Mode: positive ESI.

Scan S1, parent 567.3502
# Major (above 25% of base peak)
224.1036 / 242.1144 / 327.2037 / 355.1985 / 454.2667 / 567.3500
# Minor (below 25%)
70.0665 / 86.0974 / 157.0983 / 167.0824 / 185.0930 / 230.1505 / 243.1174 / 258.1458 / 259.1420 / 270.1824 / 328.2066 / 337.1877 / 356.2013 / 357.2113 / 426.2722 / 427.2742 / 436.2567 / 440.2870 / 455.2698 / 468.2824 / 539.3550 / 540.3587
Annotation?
Ion C27H47N6O7+, likely [M+H]+ of C27H46N6O7; structure open. Likely class: Carboxylic acids and derivatives. Estimated probability 1.00. tR 4.7 min.
Peaks:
- 567.3500 = C27H47N6O7+ precursor
- 539.3550 = C26H47N6O6+
- 468.2824 = C22H38N5O6+
- 454.2667 = C21H36N5O6+
- 440.2870 = C21H38N5O5+
- 436.2567 = C21H34N5O5+
- 426.2722 = C20H36N5O5+
- 357.2113 = C11H29N6O7+
- 355.1985 = C16H27N4O5+
- 337.1877 = C16H25N4O4+
- 327.2037 = C15H27N4O4+
- 270.1824 = C13H24N3O3+
- 259.1420 = C10H19N4O4+
- 258.1458 = C11H20N3O4+
- 242.1144 = C10H16N3O4+
- 230.1505 = C10H20N3O3+
- 224.1036 = C10H14N3O3+
- 185.0930 = C8H13N2O3+
- 167.0824 = C8H11N2O2+
- 157.0983 = C7H13N2O2+
- 86.0974 = C5H12N+
- 70.0665 = C4H8N+
Chance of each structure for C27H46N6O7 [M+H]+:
- Cyclo(glycylleucylvalylleucylprolylseryl), CC(C)CC1N=C(O)C(C(C)C)N=C(O)C(CC(C)C)N=C(O)CN=C(O)C(CO)N=C(O)C2CCCN2C1=O 0.09
- CCC(C)C1NC(=O)CNC(=O)C(CO)NC(=O)C2CCCN2C(=O)C(C(C)CC)NC(=O)C(C(C)C)NC1=O (in silico) 0.06
- something else 0.85

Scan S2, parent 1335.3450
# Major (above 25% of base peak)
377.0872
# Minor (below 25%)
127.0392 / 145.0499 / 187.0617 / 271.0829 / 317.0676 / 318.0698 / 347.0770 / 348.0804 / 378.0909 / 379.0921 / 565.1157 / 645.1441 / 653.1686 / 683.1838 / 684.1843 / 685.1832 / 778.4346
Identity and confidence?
Unassigned. tR 4.2 min.

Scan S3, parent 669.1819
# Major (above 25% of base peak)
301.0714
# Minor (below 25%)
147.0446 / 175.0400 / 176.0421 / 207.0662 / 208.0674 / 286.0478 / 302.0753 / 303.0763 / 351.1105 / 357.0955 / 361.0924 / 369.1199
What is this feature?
Composition C33H33O15+; not identified further. Likely class: Flavonoids. Estimated probability 0.99. tR 4.7 min.
Peaks:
- 301.0714 = C16H13O6+
- 207.0662 = C11H11O4+
- 175.0400 = C10H7O3+

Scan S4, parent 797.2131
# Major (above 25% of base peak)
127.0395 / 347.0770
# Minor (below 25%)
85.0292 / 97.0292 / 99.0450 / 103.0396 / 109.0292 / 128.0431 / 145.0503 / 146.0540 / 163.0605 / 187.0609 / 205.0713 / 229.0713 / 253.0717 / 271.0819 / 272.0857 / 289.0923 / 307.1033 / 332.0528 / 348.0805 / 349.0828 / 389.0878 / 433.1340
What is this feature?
Composition C35H41O21+; not identified further. Estimated probability 0.99. tR 4.4 min.
Peaks:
- 347.0770 = C17H15O8+
- 271.0819 = C12H15O7+
- 187.0609 = C8H11O5+
- 145.0503 = C6H9O4+
- 127.0395 = C6H7O3+
- 103.0396 = C4H7O3+

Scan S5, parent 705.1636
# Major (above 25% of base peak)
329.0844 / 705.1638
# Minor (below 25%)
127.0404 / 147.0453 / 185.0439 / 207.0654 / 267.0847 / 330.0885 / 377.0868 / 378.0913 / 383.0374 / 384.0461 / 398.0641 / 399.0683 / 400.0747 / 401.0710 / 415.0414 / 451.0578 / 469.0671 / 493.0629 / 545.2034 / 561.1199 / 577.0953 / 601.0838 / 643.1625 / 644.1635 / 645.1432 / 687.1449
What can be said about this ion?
Ion C30H34NaO18+, likely [M+Na]+ of C30H34O18; structure open. Estimated probability 0.95. tR 4.2 min.
Peaks:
- 705.1638 = C30H34NaO18+ precursor
- 645.1432 = C28H30NaO16+
- 643.1625 = C29H32NaO15+
- 561.1199 = C24H26NaO14+
- 469.0671 = C19H17O14+
- 399.0683 = C18H16NaO9+
- 267.0847 = C11H16NaO6+
- 207.0654 = C11H11O4+
- 147.0453 = C9H7O2+
- 127.0404 = C6H7O3+

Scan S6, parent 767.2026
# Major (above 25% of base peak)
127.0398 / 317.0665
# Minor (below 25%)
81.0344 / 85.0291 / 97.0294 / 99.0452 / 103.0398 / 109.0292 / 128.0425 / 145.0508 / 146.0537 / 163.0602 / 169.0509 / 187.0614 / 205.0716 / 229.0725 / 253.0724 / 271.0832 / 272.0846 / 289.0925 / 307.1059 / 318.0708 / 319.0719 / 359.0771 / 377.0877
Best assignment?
Composition C34H39O20+; not identified further. Estimated probability 0.98. tR 4.5 min.
Peaks:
- 317.0665 = C16H13O7+
- 289.0925 = C12H17O8+
- 271.0832 = C12H15O7+
- 187.0614 = C8H11O5+
- 145.0508 = C6H9O4+
- 127.0398 = C6H7O3+
- 109.0292 = C6H5O2+
- 103.0398 = C4H7O3+
- 97.0294 = C5H5O2+

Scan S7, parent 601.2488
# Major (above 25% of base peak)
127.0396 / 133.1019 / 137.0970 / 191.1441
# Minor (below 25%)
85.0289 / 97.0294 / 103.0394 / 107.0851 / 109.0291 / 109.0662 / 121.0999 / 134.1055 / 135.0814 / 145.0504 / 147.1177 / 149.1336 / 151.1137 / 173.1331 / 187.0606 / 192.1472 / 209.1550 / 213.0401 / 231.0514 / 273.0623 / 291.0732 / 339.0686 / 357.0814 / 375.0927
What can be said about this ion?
Ion C28H41O14+, likely [M+H]+ of C28H40O14; structure open. Estimated probability 0.95. tR 4.6 min.
Peaks:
- 375.0927 = C15H19O11+
- 357.0814 = C15H17O10+
- 291.0732 = C11H15O9+
- 273.0623 = C11H13O8+
- 231.0514 = C9H11O7+
- 213.0401 = C9H9O6+
- 209.1550 = C13H21O2+
- 191.1441 = C13H19O+
- 187.0606 = C8H11O5+
- 173.1331 = C13H17+
- 149.1336 = C11H17+
- 147.1177 = C11H15+
- 145.0504 = C6H9O4+
- 137.0970 = C9H13O+
- 135.0814 = C9H11O+
- 133.1019 = C10H13+
- 127.0396 = C6H7O3+
- 109.0662 = C7H9O+
- 109.0291 = C6H5O2+
- 107.0851 = C8H11+
- 103.0394 = C4H7O3+
- 97.0294 = C5H5O2+
- 85.0289 = C4H5O2+
Chance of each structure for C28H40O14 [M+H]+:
- CC1=CC(=O)CC(C)(C)C1C=CC(C)OC1OC(COC(=O)CC(=O)O)C(O)C(OC(=O)CC(C)(O)CC(=O)O)C1O (in silico) 0.19
- something else 0.81

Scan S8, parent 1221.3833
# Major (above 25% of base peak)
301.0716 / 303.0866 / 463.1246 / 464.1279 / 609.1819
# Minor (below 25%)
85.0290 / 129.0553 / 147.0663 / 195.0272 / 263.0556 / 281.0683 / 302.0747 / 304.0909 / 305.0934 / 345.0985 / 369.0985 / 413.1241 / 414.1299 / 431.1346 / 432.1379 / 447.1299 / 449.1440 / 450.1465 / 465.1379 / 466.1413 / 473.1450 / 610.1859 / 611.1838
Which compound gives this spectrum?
Composition C56H69O30+; not identified further. Estimated probability 1.00. tR 4.1 min.
Peaks:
- 463.1246 = C22H23O11+
- 449.1440 = C22H25O10+
- 431.1346 = C22H23O9+
- 413.1241 = C22H21O8+
- 369.0985 = C20H17O7+
- 345.0985 = C18H17O7+
- 303.0866 = C16H15O6+
- 301.0716 = C16H13O6+
- 281.0683 = C13H13O7+
- 147.0663 = C6H11O4+
- 129.0553 = C6H9O3+
Chance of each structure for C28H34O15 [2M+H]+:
- Hesperidin, COc1ccc(C2CC(=O)c3c(O)cc(OC4OC(COC5OC(C)C(O)C(O)C5O)C(O)C(O)C4O)cc3O2)cc1O 0.12
- Neohesperidin, COc1ccc(C2CC(=O)c3c(O)cc(OC4OC(CO)C(O)C(O)C4OC4OC(C)C(O)C(O)C4O)cc3O2)cc1O 0.03
- something else 0.85

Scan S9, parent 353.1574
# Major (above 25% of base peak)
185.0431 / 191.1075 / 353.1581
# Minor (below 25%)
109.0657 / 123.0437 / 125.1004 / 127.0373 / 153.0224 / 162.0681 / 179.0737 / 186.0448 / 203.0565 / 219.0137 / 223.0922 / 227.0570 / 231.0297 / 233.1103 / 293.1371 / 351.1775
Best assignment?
Ion C16H26NaO7+, likely [M+Na]+ of C16H26O7; structure open. Estimated probability 0.91. tR 4.8 min.
Peaks:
- 353.1581 = C16H26NaO7+ precursor
- 293.1371 = C14H22NaO5+
- 227.0570 = C10H11O6+
- 203.0565 = C8H11O6+
- 191.1075 = C12H15O2+
- 185.0431 = C6H10NaO5+
- 127.0373 = C4H8NaO3+
- 123.0437 = C7H7O2+
- 109.0657 = C7H9O+

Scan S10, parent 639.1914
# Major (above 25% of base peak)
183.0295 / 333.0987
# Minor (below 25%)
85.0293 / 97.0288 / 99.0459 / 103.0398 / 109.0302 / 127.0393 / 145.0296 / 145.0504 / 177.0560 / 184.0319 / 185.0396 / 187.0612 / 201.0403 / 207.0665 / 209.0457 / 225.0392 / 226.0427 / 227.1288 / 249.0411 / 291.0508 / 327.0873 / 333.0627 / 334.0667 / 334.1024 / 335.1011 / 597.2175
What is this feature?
Ion C29H35O16+, likely [M+H]+ of C29H34O16; structure open. Likely class: Flavonoids. Estimated probability 0.97. tR 4.4 min.
Peaks:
- 333.0987 = C17H17O7+
- 333.0627 = C16H13O8+
- 225.0392 = C10H9O6+
- 183.0295 = C8H7O5+
- 177.0560 = C10H9O3+
- 145.0504 = C6H9O4+
- 127.0393 = C6H7O3+

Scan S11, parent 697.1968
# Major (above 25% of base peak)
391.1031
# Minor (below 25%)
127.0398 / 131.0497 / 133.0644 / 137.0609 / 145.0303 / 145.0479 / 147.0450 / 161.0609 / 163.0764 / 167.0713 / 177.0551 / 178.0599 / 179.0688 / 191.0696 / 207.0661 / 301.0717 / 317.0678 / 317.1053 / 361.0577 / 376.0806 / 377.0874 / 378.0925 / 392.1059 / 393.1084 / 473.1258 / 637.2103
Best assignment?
Ion C31H37O18+, likely [M+H]+ of C31H36O18; structure open. Estimated probability 0.92. tR 4.3 min.
Peaks:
- 391.1031 = C19H19O9+
- 377.0874 = C18H17O9+
- 361.0577 = C17H13O9+
- 177.0551 = C10H9O3+
- 161.0609 = C10H9O2+
- 131.0497 = C9H7O+
Chance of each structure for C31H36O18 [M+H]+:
- COc1cc(-c2oc3c(OC)c(O)c(OC)c(OC)c3c(=O)c2OC2OC(COC(=O)CC(C)(O)CC(=O)O)C(O)C(O)C2O)ccc1O 0.26
- something else 0.74

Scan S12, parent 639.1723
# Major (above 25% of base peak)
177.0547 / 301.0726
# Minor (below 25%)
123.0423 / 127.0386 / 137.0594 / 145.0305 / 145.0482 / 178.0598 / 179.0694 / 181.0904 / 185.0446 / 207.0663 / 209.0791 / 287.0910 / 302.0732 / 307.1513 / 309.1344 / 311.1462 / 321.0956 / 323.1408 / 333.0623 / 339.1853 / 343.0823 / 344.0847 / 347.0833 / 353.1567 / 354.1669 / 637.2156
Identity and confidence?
Ion C32H31O14+, likely [M+H]+ of C32H30O14; structure open. Estimated probability 0.91. tR 4.8 min.
Peaks:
- 353.1567 = C25H21O2+
- 347.0833 = C10H19O13+
- 343.0823 = C18H15O7+
- 333.0623 = C16H13O8+
- 311.1462 = C23H19O+
- 309.1344 = C16H21O6+
- 307.1513 = C24H19+
- 301.0726 = C16H13O6+
- 287.0910 = C16H15O5+
- 207.0663 = C11H11O4+
- 185.0446 = C8H9O5+
- 177.0547 = C10H9O3+
- 137.0594 = C8H9O2+
- 127.0386 = C6H7O3+
Chance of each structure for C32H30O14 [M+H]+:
- COc1cc(C=CC(=O)OCC2OC(Oc3cc4oc(-c5ccc(O)cc5)cc(=O)c4c(O)c3OC)C(O)C(O)C2O)ccc1O 0.14
- COc1cc(C=CC(=O)OCC2OC(Oc3cc(O)c4c(=O)cc(-c5ccc(O)c(OC)c5)oc4c3)C(O)C(O)C2O)ccc1O (in silico) 0.05
- something else 0.81

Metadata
Source given for the study: food metagenome
Acquired on: maXis
Method: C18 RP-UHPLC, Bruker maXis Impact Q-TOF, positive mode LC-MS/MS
Extract: ethanol
Material: food and beverage
Study: Global Foodomics dataset 3500
Accession: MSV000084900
